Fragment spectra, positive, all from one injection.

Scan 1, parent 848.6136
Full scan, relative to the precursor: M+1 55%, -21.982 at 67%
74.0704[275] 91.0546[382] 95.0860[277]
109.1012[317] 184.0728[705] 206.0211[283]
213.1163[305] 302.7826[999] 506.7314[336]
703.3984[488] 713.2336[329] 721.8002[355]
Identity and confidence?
The ion is best explained as C49H87NO8P+. Elutes at 875 s. CE 30.
Peak formulas, by exact mass: 213.1163 C14H15NO+•; 206.0211 C6H9NO5P+; 184.0728 C5H15NO4P+; 109.1012 C8H13+; 95.0860 C7H11+; 91.0546 C7H7+

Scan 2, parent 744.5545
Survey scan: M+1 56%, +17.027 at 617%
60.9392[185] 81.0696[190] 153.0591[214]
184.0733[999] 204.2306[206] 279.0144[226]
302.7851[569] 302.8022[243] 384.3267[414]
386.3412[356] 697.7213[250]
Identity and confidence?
Precursor ion composition C41H79NO8P+; no structure assigned. Elutes at 875 s. CE 30.
Peak formulas, by exact mass: 384.3267 C26H42NO+; 184.0733 C5H15NO4P+; 81.0696 C6H9+

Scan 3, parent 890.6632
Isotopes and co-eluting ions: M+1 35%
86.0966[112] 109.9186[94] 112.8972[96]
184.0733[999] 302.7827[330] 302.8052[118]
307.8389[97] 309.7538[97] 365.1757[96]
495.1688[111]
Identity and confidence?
Level 3: PC 44:6 | C52H92NO8P | [M+H]+. Elutes at 883 s. CE 30.
Peak formulas, by exact mass: 365.1757 C23H25O4+; 184.0733 C5H15NO4P+; 86.0966 C5H12N+

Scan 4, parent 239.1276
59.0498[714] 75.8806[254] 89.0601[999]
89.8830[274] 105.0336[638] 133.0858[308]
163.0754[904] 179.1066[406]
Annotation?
C13H19O4+; most likely C13H18O4 as [M+H]+. No structure assigned. Elutes at 884 s. CE 30.
Ranked candidates for C13H18O4 [M+H]+: 2-[2-(2-methoxyethoxy)ethoxy]-1-phenylethanone, COCCOCCOCC(=O)c1ccccc1 14%; 1-(2-hydroxypropoxy)propan-2-yl benzoate, CC(O)COCC(C)OC(=O)c1ccccc1 9%; something else 77%
Peak formulas, by exact mass: 179.1066 C11H15O2+ loss of C2H4O2; 163.0754 C10H11O2+ loss of C3H8O2; 133.0858 C6H13O3+; 105.0336 C7H5O+; 89.0601 C4H9O2+; 59.0498 C3H7O+

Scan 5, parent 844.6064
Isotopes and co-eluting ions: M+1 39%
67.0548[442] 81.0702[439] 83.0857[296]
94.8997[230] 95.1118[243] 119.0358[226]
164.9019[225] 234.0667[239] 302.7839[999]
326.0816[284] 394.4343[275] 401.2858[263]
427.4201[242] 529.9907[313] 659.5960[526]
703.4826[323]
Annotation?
Fragments are those of a phosphatidylserine. Mass fits PS 40:2, C46H86NO10P, as [M+H]+. Elutes at 888 s. CE 30.
Peak formulas, by exact mass: 401.2858 C29H37O+; 83.0857 C6H11+; 81.0702 C6H9+; 67.0548 C5H7+

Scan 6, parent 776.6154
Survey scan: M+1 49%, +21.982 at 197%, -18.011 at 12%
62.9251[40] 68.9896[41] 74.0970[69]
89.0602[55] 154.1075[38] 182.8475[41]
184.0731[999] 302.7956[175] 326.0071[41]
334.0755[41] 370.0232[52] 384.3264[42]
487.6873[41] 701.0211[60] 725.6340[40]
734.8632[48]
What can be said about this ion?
Level 3: PC 35:0 | C43H86NO8P | [M+H]+. Elutes at 889 s. CE 30.
Peak formulas, by exact mass: 384.3264 C26H42NO+; 184.0731 C5H15NO4P+; 74.0970 C4H12N+

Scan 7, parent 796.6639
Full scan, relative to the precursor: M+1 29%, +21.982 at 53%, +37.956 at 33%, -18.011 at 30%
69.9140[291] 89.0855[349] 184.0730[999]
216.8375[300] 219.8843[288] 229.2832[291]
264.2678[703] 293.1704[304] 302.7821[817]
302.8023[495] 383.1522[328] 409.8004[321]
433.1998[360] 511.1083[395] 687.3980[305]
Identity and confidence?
hexosylceramide; HexCer 18:1;O2/23:1; C47H89NO8; [M+H]+. Elutes at 901 s. CE 30.

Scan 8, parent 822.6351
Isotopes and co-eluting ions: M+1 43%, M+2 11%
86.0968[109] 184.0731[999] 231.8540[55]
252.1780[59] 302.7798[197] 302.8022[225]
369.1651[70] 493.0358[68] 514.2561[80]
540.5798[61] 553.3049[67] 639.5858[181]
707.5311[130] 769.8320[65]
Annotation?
Lipid: PC O-40:5 (C48H88NO7P, [M+H]+). Elutes at 905 s. CE 30.
Peak formulas, by exact mass: 639.5858 C40H80O3P+; 184.0731 C5H15NO4P+; 86.0968 C5H12N+

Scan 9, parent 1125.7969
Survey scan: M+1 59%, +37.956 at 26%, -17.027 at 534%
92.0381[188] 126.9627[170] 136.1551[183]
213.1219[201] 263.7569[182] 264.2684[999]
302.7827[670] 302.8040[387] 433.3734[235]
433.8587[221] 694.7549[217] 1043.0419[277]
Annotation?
Unassigned. Elutes at 908 s. CE 30.

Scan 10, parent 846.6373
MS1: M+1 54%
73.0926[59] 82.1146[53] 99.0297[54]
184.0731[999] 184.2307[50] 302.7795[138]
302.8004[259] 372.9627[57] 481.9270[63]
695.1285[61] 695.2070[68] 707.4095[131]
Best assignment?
Level 3: PC O-42:7 | C50H88NO7P | [M+H]+. Sum composition; the individual chains are not resolved. Elutes at 908 s. CE 30.
Peak formulas, by exact mass: 184.0731 C5H15NO4P+

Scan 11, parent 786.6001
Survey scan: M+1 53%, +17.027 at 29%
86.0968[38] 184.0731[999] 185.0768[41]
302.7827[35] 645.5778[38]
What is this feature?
Level 3: PC 36:2 | C44H84NO8P | [M+H]+. Only the total of carbons and double bonds is known. Elutes at 909 s. CE 30.
Peak formulas, by exact mass: 184.0731 C5H15NO4P+

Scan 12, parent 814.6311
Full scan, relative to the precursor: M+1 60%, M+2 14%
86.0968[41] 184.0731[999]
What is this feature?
C46H89NO8P+; most likely C46H88NO8P as [M+H]+. No structure assigned. Elutes at 911 s. CE 30.
Peak formulas, by exact mass: 184.0731 C5H15NO4P+; 86.0968 C5H12N+

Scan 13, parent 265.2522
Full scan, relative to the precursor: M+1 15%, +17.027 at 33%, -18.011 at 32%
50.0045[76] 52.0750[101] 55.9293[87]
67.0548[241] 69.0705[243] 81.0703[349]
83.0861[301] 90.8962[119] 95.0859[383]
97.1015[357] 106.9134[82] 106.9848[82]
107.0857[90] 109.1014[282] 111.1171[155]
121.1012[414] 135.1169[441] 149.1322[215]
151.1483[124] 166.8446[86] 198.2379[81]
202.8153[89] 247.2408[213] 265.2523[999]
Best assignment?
Ion formula C18H33O+; adduct and structure open. Elutes at 911 s. CE 30.
Peak formulas, by exact mass: 265.2523 C18H33O+ precursor; 151.1483 C11H19+; 149.1322 C11H17+; 135.1169 C10H15+; 121.1012 C9H13+; 111.1171 C8H15+; 109.1014 C8H13+; 107.0857 C8H11+; 97.1015 C7H13+; 95.0859 C7H11+; 83.0861 C6H11+; 81.0703 C6H9+; 69.0705 C5H9+; 67.0548 C5H7+

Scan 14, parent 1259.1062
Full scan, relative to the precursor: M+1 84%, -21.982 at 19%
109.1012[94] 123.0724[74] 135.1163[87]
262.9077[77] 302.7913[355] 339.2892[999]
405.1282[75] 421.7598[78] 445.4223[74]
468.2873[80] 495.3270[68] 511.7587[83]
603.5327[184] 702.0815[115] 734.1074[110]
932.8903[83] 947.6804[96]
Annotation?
Tentative composition C78H148NO10+. Elutes at 911 s. CE 30.
Peak formulas, by exact mass: 495.3270 C35H43O2+; 339.2892 C21H39O3+; 135.1163 C10H15+; 109.1012 C8H13+

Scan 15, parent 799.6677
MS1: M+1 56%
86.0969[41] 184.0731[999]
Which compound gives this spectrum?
[M+H]+ of SM 41:2;O2, C46H91N2O6P. Elutes at 913 s. CE 30.
Peak formulas, by exact mass: 184.0731 C5H15NO4P+; 86.0969 C5H12N+

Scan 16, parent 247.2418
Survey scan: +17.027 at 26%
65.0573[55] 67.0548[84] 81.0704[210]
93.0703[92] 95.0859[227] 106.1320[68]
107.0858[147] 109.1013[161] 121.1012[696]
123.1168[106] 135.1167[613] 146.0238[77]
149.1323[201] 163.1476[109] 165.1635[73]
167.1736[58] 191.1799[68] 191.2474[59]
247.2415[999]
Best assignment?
Ion formula C18H31+; adduct and structure open. May be an in-source fragment of scan 13. Elutes at 913 s. CE 30.
Peak formulas, by exact mass: 247.2415 C18H31+ precursor; 191.1799 C14H23+ loss of C4H8; 165.1635 C12H21+ loss of C6H10; 163.1476 C12H19+ loss of C6H12; 149.1323 C11H17+ loss of C7H14; 135.1167 C10H15+; 123.1168 C9H15+; 121.1012 C9H13+; 109.1013 C8H13+; 107.0858 C8H11+; 95.0859 C7H11+; 93.0703 C7H9+; 81.0704 C6H9+; 67.0548 C5H7+

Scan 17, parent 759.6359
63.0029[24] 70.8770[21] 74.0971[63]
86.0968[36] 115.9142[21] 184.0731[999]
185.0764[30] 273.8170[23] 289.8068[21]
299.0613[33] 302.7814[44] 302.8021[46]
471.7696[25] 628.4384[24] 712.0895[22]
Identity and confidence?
Lipid: SM 38:1;O2 (C43H87N2O6P, [M+H]+). Elutes at 914 s. CE 30.
Peak formulas, by exact mass: 184.0731 C5H15NO4P+; 74.0971 C4H12N+

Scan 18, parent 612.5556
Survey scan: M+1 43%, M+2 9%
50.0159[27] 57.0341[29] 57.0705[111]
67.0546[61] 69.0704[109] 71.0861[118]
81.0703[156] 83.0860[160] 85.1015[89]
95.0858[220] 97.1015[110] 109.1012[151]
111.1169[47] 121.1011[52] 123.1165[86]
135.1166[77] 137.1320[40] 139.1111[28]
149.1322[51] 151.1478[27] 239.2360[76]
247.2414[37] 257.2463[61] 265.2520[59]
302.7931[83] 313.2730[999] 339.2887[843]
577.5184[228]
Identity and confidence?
Lipid: DG 16:0_18:1 (C37H70O5, [M+NH4]+). Elutes at 914 s. CE 30.
Peak formulas, by exact mass: 149.1322 C11H17+; 135.1166 C10H15+; 123.1165 C9H15+; 121.1011 C9H13+; 111.1169 C8H15+; 109.1012 C8H13+; 97.1015 C7H13+; 95.0858 C7H11+; 85.1015 C6H13+; 83.0860 C6H11+; 81.0703 C6H9+; 71.0861 C5H11+; 69.0704 C5H9+; 67.0546 C5H7+; 57.0705 C4H9+

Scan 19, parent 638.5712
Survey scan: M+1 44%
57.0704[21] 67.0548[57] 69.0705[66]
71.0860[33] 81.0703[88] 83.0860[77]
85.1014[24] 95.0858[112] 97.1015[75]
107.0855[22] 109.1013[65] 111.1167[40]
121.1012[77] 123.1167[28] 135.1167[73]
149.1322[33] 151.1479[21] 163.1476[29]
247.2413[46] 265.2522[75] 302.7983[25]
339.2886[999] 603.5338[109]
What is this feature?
Level 3: DG 18:1_18:1 | C39H72O5 | [M+NH4]+. Elutes at 914 s. CE 30.
Peak formulas, by exact mass: 265.2522 C18H33O+; 135.1167 C10H15+; 121.1012 C9H13+; 111.1167 C8H15+; 109.1013 C8H13+; 97.1015 C7H13+; 95.0858 C7H11+; 83.0860 C6H11+; 81.0703 C6H9+; 69.0705 C5H9+; 67.0548 C5H7+

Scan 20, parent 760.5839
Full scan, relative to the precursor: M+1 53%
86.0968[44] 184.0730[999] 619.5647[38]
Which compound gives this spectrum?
Fragments are those of a phosphatidylcholine. Mass fits PC 34:1, C42H82NO8P, as [M+H]+. Elutes at 915 s. CE 30.
Peak formulas, by exact mass: 184.0730 C5H15NO4P+; 86.0968 C5H12N+

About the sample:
Instrument: Thermo Q Exactive HF-X Orbitrap
Run type: pooled QC
Method: data-dependent MS2, positive mode
Sample: chromatography: Reversed phase; Thermo Accucore C30 (150 x 2.1mm,2.6um); material: Hep3B Cells
Study: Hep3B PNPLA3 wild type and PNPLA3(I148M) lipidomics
